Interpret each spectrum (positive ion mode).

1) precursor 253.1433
235.1331 999 C14H19O3+ (H2O lost)
217.1227 666 C14H17O2+ (2 H2O lost)
175.1120 503 C12H15O+ (C2H6O3 lost)
193.1225 359 C12H17O2+ (C2H4O2 lost)
123.0805 330 C8H11O+
135.0806 292 C9H11O+
177.0913 290 C11H13O2+ (C3H8O2 lost)
253.1431 285 precursor
147.1170 247 C11H15+
107.0856 218 C8H11+
195.1018 215 C11H15O3+ (C3H6O lost)
133.1013 211 C10H13+
185.1157 199
99.0442 175 C5H7O2+
130.0733 151
129.0701 114 C10H9+
109.0648 90 C7H9O+
121.1012 89 C9H13+
189.1277 85 C13H17O+ (CH2O2 + H2O lost)
149.0966 83 C10H13O+
95.0856 82 C7H11+
109.1012 80 C8H13+
157.1012 80 C12H13+ (C2H8O4 lost)
159.0806 80 C11H11O+ (C3H10O3 lost)
235.1667 67
217.1587 65
119.0857 64 C9H11+
105.0700 59 C8H9+
ID: Likely formula C14H20O4 ([M+H]+, ion C14H21O4+). (p = 0.83). RT 469 s.

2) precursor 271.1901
149.1327 999 C11H17+
109.1012 710 C8H13+
217.1586 412 C15H21O+ (3 H2O lost)
189.1641 362 C14H21+ (CH6O4 lost)
95.0857 238 C7H11+
119.0856 218 C9H11+
115.0755 216 C6H11O2+
107.0856 191 C8H11+
121.1011 186 C9H13+
253.1802 185 C15H25O3+ (H2O lost)
235.1700 172 C15H23O2+ (2 H2O lost)
133.1014 139 C10H13+
147.1174 137 C11H15+
97.0649 136 C6H9O+
111.0809 118 C7H11O+
83.0857 80 C6H11+
193.1591 79 C13H21O+ (C2H6O3 lost)
177.1276 77 C12H17O+ (C3H10O3 lost)
207.1742 70 C14H23O+ (CH2O2 + H2O lost)
175.1482 68 C13H19+ (C2H8O4 lost)
135.1169 67 C10H15+
125.0958 65 C8H13O+
99.0807 63 C6H11O+
165.1641 62 C12H21+
123.0803 61 C8H11O+
135.0807 59 C9H11O+
111.0444 57 C6H7O2+
161.0969 56
ID: Likely formula C15H26O4 ([M+H]+, ion C15H27O4+). (p = 0.92). RT 470 s.

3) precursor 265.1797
265.1798 999 precursor
187.1483 588 C14H19+ (C2H6O3 lost)
205.1590 333 C14H21O+ (C2H4O2 lost)
145.1013 286 C11H13+
131.0856 180 C10H11+
133.1013 147 C10H13+
215.1437 142 C15H19O+ (CH6O2 lost)
105.0701 131 C8H9+
107.0856 128 C8H11+
119.0857 117 C9H11+
233.1541 106 C15H21O2+ (CH4O lost)
147.1171 94 C11H15+
95.0856 91 C7H11+
81.0701 90 C6H9+
247.1696 78 C16H23O2+ (H2O lost)
135.0806 72 C9H11O+
205.1227 67 C13H17O2+ (C3H8O lost)
159.1172 65 C12H15+
121.1016 64 C9H13+
189.1276 61 C13H17O+ (C3H8O2 lost)
173.0965 59
93.0699 48 C7H9+
177.1640 47 C13H21+ (C3H4O3 lost)
191.1082 46
149.0964 43 C10H13O+
177.0915 41 C11H13O2+ (C5H12O lost)
147.0805 40 C10H11O+
151.1121 40 C10H15O+
ID: Composition C16H25O3+; not identified further. (p = 1.00). RT 471 s.

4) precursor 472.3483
115.0755 999 C6H11O2+
101.0598 566 C5H9O2+
97.0649 274 C6H9O+
103.0754 84 C5H11O2+
173.1173 83 C9H17O3+
333.2267 71
159.1020 65 C8H15O3+
87.0806 65 C5H11O+
217.1437 56 C11H21O4+
117.0912 53 C6H13O2+
391.2706 52 C20H39O7+ (C2H11NO2 lost)
87.0443 50 C4H7O2+
145.1220 48 C8H17O2+
447.3478 46
231.1599 40 C12H23O4+
101.0963 31
275.1859 29
161.1174 29
141.0912 27
131.0702 25
102.0632 24
408.2970 23
155.1070 23
171.1015 22
449.0562 22
75.0444 21
ID: Likely formula C22H46O9 ([M+NH4]+, ion C22H50NO9+). (p = 0.90). RT 476 s.

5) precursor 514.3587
101.0598 999 C5H9O2+
87.0442 338 C4H7O2+
131.0704 150 C6H11O3+
103.0755 60 C5H11O2+
117.0915 21
115.0754 20
ID: Likely formula C24H48O10 ([M+NH4]+, ion C24H52NO10+). (p = 0.92). RT 479 s.

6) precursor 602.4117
117.0547 999 C5H9O3+
87.0442 994 C4H7O2+
101.0598 775 C5H9O2+
103.0754 192 C5H11O2+
131.0705 192 C6H11O3+
89.0599 144 C4H9O2+
117.0911 87 C6H13O2+
115.0756 71 C6H11O2+
147.1018 61 C7H15O3+
447.3492 57
175.0966 54 C8H15O4+
133.0865 51 C6H13O3+
161.1177 28
103.0390 25
145.0864 25
233.1396 23
175.1331 22
161.0811 21
ID: Likely formula C28H56O12 ([M+NH4]+, ion C28H60NO12+). (p = 0.96). RT 479 s.
Ranked candidates for C28H56O12 [M+NH4]+: CCCCCCOCCOCCOCCOCCOCCOCCOCCOCCOCCOCCC(=O)OC: 31%; CCOC(=O)CCOCCOCCOCCOCCOCCOCCOCCOCCOCCOCC(C)CC: 5%; other: 64%

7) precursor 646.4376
117.0547 999 C5H9O3+
87.0442 802 C4H7O2+
101.0597 569 C5H9O2+
103.0391 323 C4H7O3+
103.0754 231 C5H11O2+
89.0597 183 C4H9O2+
117.0911 174 C6H13O2+
131.0707 92 C6H11O3+
447.3453 88
161.0806 79 C7H13O4+
115.0754 53 C6H11O2+
175.0969 40
161.1175 40
133.0860 35
147.1022 32
147.0654 30
219.1606 29
533.3907 27
219.1252 26
145.1459 22
116.0951 22
ID: Likely formula C30H60O13 ([M+NH4]+, ion C30H64NO13+). Likely class: Carboxylic acids and derivatives. (p = 0.97). RT 482 s.

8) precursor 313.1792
313.1797 999 precursor
159.0807 551 C11H11O+
185.0963 204 C13H13O+
267.1743 93 C19H23O+ (CH2O2 lost)
157.1013 50 C12H13+
252.1514 47
145.0648 28 C10H9O+
211.1116 26 C15H15O+
123.0808 25 C8H11O+
197.0963 24 C14H13O+
169.1013 19
107.0859 19
91.0544 17
109.0648 17
95.0856 17
109.1014 16
149.0963 15
131.0857 14
81.0701 14
121.1010 13
ID: Composition C20H25O3+; not identified further. Likely class: Prenol lipids. (p = 1.00). RT 483 s.

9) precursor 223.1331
223.1332 999 precursor
177.1277 287 C12H17O+ (CH2O2 lost)
205.1228 141 C13H17O2+ (H2O lost)
159.1170 131 C12H15+ (CH2O2 + H2O lost)
149.0237 115
107.0856 85 C8H11+
97.0649 79 C6H9O+
81.0701 78 C6H9+
149.1326 74 C11H17+ (C2H2O3 lost)
135.1169 73 C10H15+ (C3H4O3 lost)
163.1119 71 C11H15O+ (C2H4O2 lost)
163.1487 71
121.1013 71 C9H13+
99.0442 67
149.0598 67 C9H9O2+ (C4H10O lost)
119.0857 66 C9H11+
147.1172 57 C11H15+ (C2H4O3 lost)
205.1585 57
93.0698 51 C7H9+
149.0966 49 C10H13O+ (C3H6O2 lost)
161.1327 48 C12H17+ (CH2O3 lost)
145.1011 42 C11H13+ (C2H6O3 lost)
176.9817 42
125.0600 41 C7H9O2+ (C6H10O lost)
199.9964 40
139.0754 39 C8H11O2+ (C5H8O lost)
111.0804 38
105.0700 38 C8H9+
ID: Level 3: related to the [M+H]+ ion of Terrecyclic Acid, C=C1C(=O)CC2C3CCC(C(=O)O)C12CC3(C)C, with -C2H2 (-26.0157 Da). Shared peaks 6, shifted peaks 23. Formula C13H18O3, [M+H]+. Treat the relationship as a lead only. RT 485 s.

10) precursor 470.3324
101.0598 999 C5H9O2+
87.0442 979 C4H7O2+
102.0632 154
103.0755 69 C5H11O2+
117.0909 39
145.0862 36
102.0558 27
ID: Likely formula C22H44O9 ([M+NH4]+, ion C22H48NO9+). (p = 0.92). RT 489 s.

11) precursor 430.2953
430.2959 999 precursor
96.0807 879 C6H10N+
112.0758 617 C6H10NO+
109.0649 117 C7H9O+
109.1013 105 C8H13+
97.0652 98 C6H9O+
93.0701 81 C7H9+
121.0642 80 C8H9O+
95.0854 72 C7H11+
91.0542 72 C7H7+
131.0870 71
121.1018 71 C9H13+
147.1170 64 C11H15+
154.0414 61
107.0855 60 C8H11+
115.0755 55 C6H11O2+
102.0098 54
402.2975 53
318.8430 52
201.1276 52 C14H17O+
81.0339 51 C5H5O+
84.8939 50
119.0853 50 C9H11+
123.0807 50 C8H11O+
180.8587 47
ID: Composition C26H40NO4+; not identified further. (p = 1.00). RT 492 s.

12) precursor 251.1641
251.1642 999 precursor
175.1119 282 C12H15O+ (C3H8O2 lost)
205.1589 210 C14H21O+ (CH2O2 lost)
147.1169 202 C11H15+
215.1433 127 C15H19O+ (2 H2O lost)
233.1537 105 C15H21O2+ (H2O lost)
157.1013 99 C12H13+ (C3H10O3 lost)
197.1326 90 C15H17+ (3 H2O lost)
187.1482 61 C14H19+ (CH2O2 + H2O lost)
145.1013 50 C11H13+
163.1118 34 C11H15O+ (C4H8O2 lost)
105.0699 30 C8H9+
173.1326 21 C13H17+ (C2H6O3 lost)
191.1429 18 C13H19O+ (C2H4O2 lost)
119.0856 18 C9H11+
149.0963 16 C10H13O+
189.1638 15 C14H21+ (CH2O3 lost)
191.1068 12 C12H15O2+ (C3H8O lost)
155.0856 11 C12H11+ (C3H12O3 lost)
133.1010 10
131.0856 10
107.0854 10
123.0805 8
173.0964 8
159.1168 8
182.1092 8
121.1012 7
171.1170 6
ID: Likely formula C15H22O3 ([M+H]+, ion C15H23O3+). (p = 0.93). RT 499 s.

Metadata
Organism: Pseudo-nitzschia subpacifica
Instrument: Q-Exactive
This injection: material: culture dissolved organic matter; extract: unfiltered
Data set: Pseudonitzschia Metabolomes
Keywords: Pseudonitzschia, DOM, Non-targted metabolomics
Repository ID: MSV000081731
